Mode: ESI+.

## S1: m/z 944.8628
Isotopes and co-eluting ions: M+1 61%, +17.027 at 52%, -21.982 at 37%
**+++ (over 40%)** 645.580 [C42H77O4+], 657.582 [C43H77O4+]
**++ (10 to 40%)** 589.518 [C38H69O4+], 591.533 [C38H71O4+], 603.534 [C39H71O4+], 605.550 [C39H73O4+], 617.549 [C40H73O4+], 619.564, 629.553, 631.565 [C41H75O4+], 643.564 [C42H75O4+], 647.599 [C42H79O4+], 659.595 [C43H79O4+], 671.598 [C44H79O4+]
What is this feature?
[M+NH4]+ of TG 57:3, C60H110O6 (rule-based lipid annotation). Sum composition; the individual chains are not resolved. tR 13.0 min. CE 23.

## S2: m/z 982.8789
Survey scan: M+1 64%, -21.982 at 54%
**+++ (over 40%)** 631.565 [C41H75O4+], 681.581 [C45H77O4+], 683.598 [C45H79O4+]
**++ (10 to 40%)** 137.940, 191.018, 409.224, 466.303, 472.082, 476.712, 659.599 [C43H79O4+], 681.751
Identity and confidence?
Ion C63H116NO6+, likely [M+NH4]+ of C63H112O6; structure open. tR 13.1 min. CE 23.

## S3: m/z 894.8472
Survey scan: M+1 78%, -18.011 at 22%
**+++ (over 40%)** 593.550 [C38H73O4+], 607.565 [C39H75O4+]
**++ (10 to 40%)** 565.519 [C36H69O4+], 579.534 [C37H71O4+], 621.581 [C40H77O4+]
**+ (up to 10%)** 102.128, 202.078, 228.967, 253.253, 594.555, 597.488, 599.502, 608.570, 635.597
Identity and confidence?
Lipid: TG 53:0 (C56H108O6, [M+NH4]+). tR 13.1 min. CE 23.

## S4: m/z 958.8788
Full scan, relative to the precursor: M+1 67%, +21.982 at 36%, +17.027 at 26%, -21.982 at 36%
**+++ (over 40%)** 102.128, 659.596 [C43H79O4+]
**++ (10 to 40%)** 202.078 [C16H10+•], 603.534 [C39H71O4+], 631.566 [C41H75O4+]
**+ (up to 10%)** 575.504 [C37H67O4+], 577.519 [C37H69O4+], 601.518, 605.550, 657.583 [C43H77O4+], 661.611 [C43H81O4+], 673.615, 685.614 [C45H81O4+], 687.628 [C45H83O4+]
Annotation?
The ion is C61H116NO6+. Class: Glycerolipids. tR 13.2 min. CE 23.

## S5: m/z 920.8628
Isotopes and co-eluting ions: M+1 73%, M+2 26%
**+++ (over 40%)** 619.565 [C40H75O4+], 621.580 [C40H77O4+], 633.581 [C41H77O4+], 647.596 [C42H79O4+]
**++ (10 to 40%)** 565.518 [C36H69O4+], 579.534 [C37H71O4+], 591.534 [C38H71O4+], 593.549 [C38H73O4+], 605.549 [C39H73O4+], 607.564 [C39H75O4+]
**+ (up to 10%)** 537.488 [C34H65O4+], 577.519 [C37H69O4+], 620.568, 634.586
What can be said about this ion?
Lipid: TG 55:1 (C58H110O6, [M+NH4]+). tR 13.2 min. CE 23.

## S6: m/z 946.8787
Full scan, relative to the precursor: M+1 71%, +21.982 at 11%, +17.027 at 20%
**+++ (over 40%)** 591.534 [C38H71O4+], 647.596 [C42H79O4+], 659.596 [C43H79O4+]
**++ (10 to 40%)** 563.502 [C36H67O4+], 577.521, 605.548 [C39H73O4+], 619.566 [C40H75O4+], 631.565 [C41H75O4+], 645.580 [C42H77O4+], 661.610, 673.612 [C44H81O4+]
**+ (up to 10%)** 603.535 [C39H71O4+], 633.583 [C41H77O4+], 660.600
What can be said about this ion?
Level 3: TG 57:2 | C60H112O6 | [M+NH4]+. Sum composition; the individual chains are not resolved. tR 13.3 min. CE 23.

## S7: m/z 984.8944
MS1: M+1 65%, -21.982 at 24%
**+++ (over 40%)** 599.506, 683.595 [C45H79O4+], 685.612 [C45H81O4+], 687.628 [C45H83O4+]
**++ (10 to 40%)** 577.522, 601.514, 603.535 [C39H71O4+], 605.550 [C39H73O4+], 629.553, 657.581 [C43H77O4+], 659.597 [C43H79O4+], 689.641, 699.628 [C46H83O4+], 711.628 [C47H83O4+]
Which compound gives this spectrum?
Level 3: TG 60:4 | C63H114O6 | [M+NH4]+. tR 13.3 min. CE 23.

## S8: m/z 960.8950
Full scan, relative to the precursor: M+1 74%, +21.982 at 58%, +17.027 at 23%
**+++ (over 40%)** 102.128, 577.518 [C37H69O4+], 661.612 [C43H81O4+]
**++ (10 to 40%)** 202.078, 605.549 [C39H73O4+], 659.596 [C43H79O4+], 673.611 [C44H81O4+], 687.627 [C45H83O4+]
**+ (up to 10%)** 100.112, 591.533, 633.580 [C41H77O4+], 660.596, 675.629 [C44H83O4+], 724.448
What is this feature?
The ion is C61H118NO6+. Class: Glycerolipids. tR 13.4 min. CE 23.

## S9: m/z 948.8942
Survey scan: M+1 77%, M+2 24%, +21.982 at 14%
**+++ (over 40%)** 565.518 [C36H69O4+], 661.612 [C43H81O4+], 675.628 [C44H83O4+]
**++ (10 to 40%)** 577.519 [C37H69O4+], 579.535 [C37H71O4+], 591.537, 647.597 [C42H79O4+], 649.613 [C42H81O4+]
**+ (up to 10%)** 102.128 [C6H16N+], 228.968, 551.503 [C35H67O4+], 593.550 [C38H73O4+], 605.549 [C39H73O4+], 689.642
Annotation?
Lipid: TG 57:1 (C60H114O6, [M+NH4]+). Sum composition; the individual chains are not resolved. tR 13.6 min. CE 23.

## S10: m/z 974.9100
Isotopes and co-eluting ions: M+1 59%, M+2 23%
**+++ (over 40%)** 591.534 [C38H71O4+], 675.628 [C44H83O4+], 687.628 [C45H83O4+]
**++ (10 to 40%)** 202.079, 577.518 [C37H69O4+], 673.610, 689.643 [C45H85O4+], 701.644 [C46H85O4+]
**+ (up to 10%)** 563.504 [C36H67O4+], 603.535 [C39H71O4+], 647.598 [C42H79O4+], 661.610, 675.701 [C46H91O2+], 676.630
What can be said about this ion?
Level 3: TG 59:2 | C62H116O6 | [M+NH4]+. tR 13.7 min. CE 23.

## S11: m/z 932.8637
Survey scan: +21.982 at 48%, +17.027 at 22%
**+++ (over 40%)** 102.128, 649.612 [C42H81O4+], 663.628 [C43H83O4+]
**++ (10 to 40%)** 202.089, 523.476, 551.504 [C35H67O4+], 565.518 [C36H69O4+], 579.535 [C37H71O4+], 593.551 [C38H73O4+], 607.567 [C39H75O4+], 635.595, 637.590, 677.645 [C44H85O4+]
**+ (up to 10%)** 330.929
What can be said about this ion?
The ion is C59H114NO6+. Class: Glycerolipids. tR 13.8 min. CE 23.

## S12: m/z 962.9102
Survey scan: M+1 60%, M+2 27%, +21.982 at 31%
**+++ (over 40%)** 102.128, 577.518 [C37H69O4+], 661.611 [C43H81O4+], 663.627 [C43H83O4+], 675.627 [C44H83O4+], 689.642 [C45H85O4+]
**++ (10 to 40%)** 551.503 [C35H67O4+], 579.534 [C37H71O4+], 591.532, 605.549 [C39H73O4+], 677.644 [C44H85O4+]
**+ (up to 10%)** 202.089, 676.634, 690.647
What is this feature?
The ion is C61H120NO6+. tR 13.8 min. CE 23.

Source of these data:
Source: Homo sapiens
Mass spectrometer: Thermo Orbitrap Exploris 240
Run details: treatment: HCMV infection (TB40/E-GFP); strain: HFF-hTERT fibroblasts; material: cultured fibroblast cells; time: 48 hours post infection; sample source: Primary human fibroblast cells (HFF); chromatography: Reversed phase; Phenomenex Kinetex C18 (100 x 2.1mm,2.6um)
Dataset: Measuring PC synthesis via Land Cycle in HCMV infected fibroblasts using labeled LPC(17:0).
